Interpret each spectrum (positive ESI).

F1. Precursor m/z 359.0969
major (40-100%)	111.0433 [C6H7O2+] 183.0643 [C9H11O4+]
moderate (10-40%)	137.0203 139.0747 [C8H11O2+] 165.0524
minor (0-10%)	93.0317 114.0639 121.0629 149.0610 159.0280 [C6H7O5+] 163.0827 164.0725 167.0686 [C9H11O3+] 180.0628 182.1199 184.0679 185.0714 249.1109 297.1476
Result: Ion formula C15H19O10+; adduct and structure open. Another ion of the same compound would help confirm this. Retention time: 2.0 min.

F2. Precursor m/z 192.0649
major (40-100%)	128.0497 [C9H6N+ (CH2O2 + H2O lost)] 146.0589 [C9H8NO+ (CH2O2 lost)] 165.0541 [C9H9O3+ (HCN lost)]
moderate (10-40%)	105.0343 132.0439 [C8H6NO+ (C2H4O2 lost)] 137.0586 [C8H9O2+ (C2HNO lost)] 147.0908 166.0577
minor (0-10%)	77.0405 81.0695 83.0135 91.0535 [C7H7+] 93.0689 [C7H9+ (C3HNO3 lost)] 95.0486 109.0647 [C7H9O+ (C3HNO2 lost)] 117.0573 129.0540 130.0650 [C9H8N+ (CH2O3 lost)] 145.0771 147.0627 148.0965 164.0688
Result: Ion C10H10NO3+, likely [M+H]+ of C10H9NO3; structure open. Retention time: 2.5 min.
Chance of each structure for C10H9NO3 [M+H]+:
  3-(4-hydroxyphenyl)-2-isocyanopropanoic acid, [C-]#[N+]C(Cc1ccc(O)cc1)C(=O)O 6%
  5-hydroxyindole-3-acetic acid, O=C(O)Cc1c[nH]c2ccc(O)cc12 4%
  something else 90%

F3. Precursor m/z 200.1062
major (40-100%)	105.0693 [C8H9+ (C5H5NO lost)]
moderate (10-40%)	103.0543 [C8H7+ (C5H7NO lost)] 106.0723 125.0040 125.0229
minor (0-10%)	79.0541 [C6H7+] 105.0419 139.0367 174.9759
Result: Ion formula C13H14NO+; adduct and structure open. Retention time: 2.4 min.

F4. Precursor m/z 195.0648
major (40-100%)	121.0278 [C7H5O2+ (C3H6O2 lost)] 165.0551
moderate (10-40%)	89.0389 [C7H5+] 105.0340 [C7H5O+ (C3H6O3 lost)] 117.0326 [C8H5O+ (C2H6O3 lost)] 129.0558 137.0596 [C8H9O2+ (C2H2O2 lost)] 138.0656 145.0271 [C9H5O2+ (CH6O2 lost)] 149.0624 177.0520 193.0482
minor (0-10%)	77.0380 [C6H5+] 91.0541 [C7H7+] 105.0692 [C8H9+ (C2H2O4 lost)] 107.0495 [C7H7O+ (C3H4O3 lost)] 123.0429 [C7H7O2+ (C3H4O2 lost)] 133.0655 134.0342 147.0621 147.0917 148.0729
Result: Ion C10H11O4+, likely [M+H]+ of C10H10O4; structure open. Retention time: 2.4 min.
Chance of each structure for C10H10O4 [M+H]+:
  Methyl acetylsalicylate, COC(=O)c1ccccc1OC(C)=O 10%
  something else 90%

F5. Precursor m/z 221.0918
major (40-100%)	130.0647 [C9H8N+ (C2H5NO3 lost)] 132.0438 [C8H6NO+ (C3H7NO2 lost)] 157.0751 [C10H9N2+ (CH2O2 + H2O lost)] 158.0598 [C10H8NO+ (CH5NO2 lost)]
moderate (10-40%)	85.0280 [C4H5O2+] 133.0508 [C8H7NO+•] 161.0714 175.0863 [C10H11N2O+ (CH2O2 lost)] 203.0827
minor (0-10%)	95.0492 [C6H7O+] 98.0227 [C4H4NO2+] 104.0481 [C7H6N+] 107.0468 123.0436 [C7H7O2+ (C4H6N2O lost)] 124.0766 131.0669 146.0610 147.0443 [C9H7O2+ (C2H6N2O lost)] 148.0748 [C9H10NO+ (C2H3NO2 lost)] 159.0612 160.0750 [C10H10NO+ (CH3NO2 lost)] 176.0723
Result: Ion C11H13N2O3+, likely [M+H]+ of C11H12N2O3; structure open. Class: Indoles and derivatives. Retention time: 0.4 min.
Chance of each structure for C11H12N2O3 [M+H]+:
  Oxindolylalanine, NC(CC1C(=O)Nc2ccccc21)C(=O)O 39%
  2-amino-3-(3-hydroxyindol-3-yl)propanoic acid, NC(CC1(O)C=Nc2ccccc21)C(=O)O 5%
  2-(3-amino-2-oxo-3,4-dihydro-1H-quinolin-4-yl)acetic acid, NC1C(=O)Nc2ccccc2C1CC(=O)O 4%
  NC1CC2(O)C(O)c3ccccc3N2C1=O (in silico) 3%
  something else 49%

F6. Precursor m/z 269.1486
major (40-100%)	84.0441 [C4H6NO+] 95.0856 [C7H11+] 130.0494 [C5H8NO3+]
moderate (10-40%)	85.0277 [C4H5O2+] 123.0806 [C8H11O+] 135.0440 [C8H7O2+] 147.0754 [C5H11N2O3+]
minor (0-10%)	81.0700 [C6H9+] 93.0687 [C7H9+] 101.0698 [C4H9N2O+] 105.0698 [C8H9+] 129.0661 [C5H9N2O2+] 131.0490 [C9H7O+] 131.0840 [C10H11+] 132.0436 [C8H6NO+] 133.0649 [C9H9O+] 134.0952 [C9H12N+] 135.0813 140.1065 [C8H14NO+] 145.1016 181.0926 213.1146
Result: Ion C13H21N2O4+, likely [M+H]+ of C13H20N2O4; structure open. Retention time: 3.1 min.

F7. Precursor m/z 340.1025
major (40-100%)	164.0698 [C9H10NO2+]
moderate (10-40%)	141.0164 147.0426 [C9H7O2+] 165.0731 166.0863 [C9H12NO2+]
minor (0-10%)	85.0276 [C4H5O2+] 95.0122 113.0224 119.0479 [C8H7O+] 133.0652 146.0591 [C9H8NO+] 148.0475 149.0467 160.0746 [C10H10NO+] 167.0705 178.0875 179.0697 [C10H11O3+]
Result: Ion C15H18NO8+, likely [M+H]+ of C15H17NO8; structure open. Retention time: 2.6 min.

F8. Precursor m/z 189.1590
major (40-100%)	114.0905 [C6H12NO+ (C3H9NO lost)] 116.1058 [C6H14NO+ (C3H7NO lost)]
moderate (10-40%)	76.0754 [C3H10NO+] 84.0807 [C5H10N+] 96.0801 [C6H10N+ (C3H11NO2 lost)] 97.0876 98.0959 [C6H12N+ (C3H9NO2 lost)] 99.1034
minor (0-10%)	115.0954 117.1103
Result: Ion formula C9H21N2O2+; adduct and structure open. Retention time: 0.3 min.

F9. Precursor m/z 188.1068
major (40-100%)	144.0803 [C10H10N+ (C2H4O lost)] 188.1064 [C12H14NO+ precursor]
moderate (10-40%)	94.0647 [C6H8N+ (C6H6O lost)] 95.0477 100.0756 [C5H10NO+ (C7H4 lost)] 107.0727 [C7H9N+•]
minor (0-10%)	91.0551 96.0478 123.0800 [C8H11O+ (C4H3N lost)] 130.0630 131.0722 [C9H9N+•] 145.0863 160.1111 [C11H14N+ (CO lost)] 172.0753 [C11H10NO+ (CH4 lost)] 173.0808
Result: Ion formula C12H14NO+; adduct and structure open. Retention time: 2.0 min.

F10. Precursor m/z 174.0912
major (40-100%)	174.0909 [C11H12NO+ precursor]
moderate (10-40%)	93.0560 [C6H7N+•] 107.0730 [C7H9N+•] 131.0731 [C9H9N+•] 144.0802 [C10H10N+ (CH2O lost)]
minor (0-10%)	81.0338 [C5H5O+ (C6H7N lost)] 92.0478 94.0658 100.0757 106.0651 [C7H8N+ (C4H4O lost)] 117.0570 130.0641 [C9H8N+ (C2H4O lost)] 132.0795 [C9H10N+ (C2H2O lost)] 133.0508 133.0843 142.0640 [C10H8N+ (CH4O lost)] 145.0844 146.0950 [C10H12N+ (CO lost)] 147.0943 148.1103 156.0119 160.0653
Result: Ion formula C11H12NO+; adduct and structure open. Retention time: 0.8 min.
Chance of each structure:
  C[n+]1cccc(Cc2ccco2)c1 as [M]+ (in silico) 6%
  5-(furan-2-ylmethyl)-2-methylpyridine, Cc1ccc(Cc2ccco2)cn1 as [M+H]+ 4%
  something else 90%

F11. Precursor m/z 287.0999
major (40-100%)	287.1002 [C13H16N2NaO4+ precursor]
moderate (10-40%)	85.0643 [C5H9O+] 123.0525 [C4H8N2NaO+] 130.0502 [C5H8NO3+] 151.0486 [C7H7N2O2+] 152.0305 [C5H7NNaO3+] 159.0407 [C8H8NaO2+] 169.0585 [C5H10N2NaO3+] 210.0443 270.0729 [C13H13NNaO4+ (NH3 lost)]
minor (0-10%)	79.0550 81.0703 [C6H9+] 84.0444 [C4H6NO+] 85.0264 [C2H6NaO2+] 105.0338 [C7H5O+] 125.0603 141.0982 149.0965 155.0423 [C4H8N2NaO3+] 192.0341 218.0133 242.0763
Result: Phenylacetylglutamine, NC(=O)CCC(NC(=O)Cc1ccccc1)C(=O)O or a close isomer (C13H16N2O4, [M+Na]+). Retention time: 1.2 min.
Chance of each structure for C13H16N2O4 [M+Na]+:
  Phenylacetylglutamine, NC(=O)CCC(NC(=O)Cc1ccccc1)C(=O)O 44%
  something else 56%

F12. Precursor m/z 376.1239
major (40-100%)	111.0432 [C6H7O2+] 183.0642 [C9H11O4+]
moderate (10-40%)	93.0326 [C6H5O+] 137.0242 139.0745 [C8H11O2+] 165.0548 [C9H9O3+] 184.0689
minor (0-10%)	85.0282 [C4H5O2+] 113.0239 123.0442 [C7H7O2+] 141.0168 [C6H5O4+] 155.0349 159.0302 166.0553 181.0873 185.0724 195.0909 199.0949 200.0680
Result: Ion C15H22NO10+, likely [M+NH4]+ of C15H18O10; structure open. Retention time: 2.0 min.

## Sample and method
Sample origin: Homo sapiens
MS platform: maXis
Material: urine
Treatment: flash freeze
Title: Urine Storage Study 5.16.22
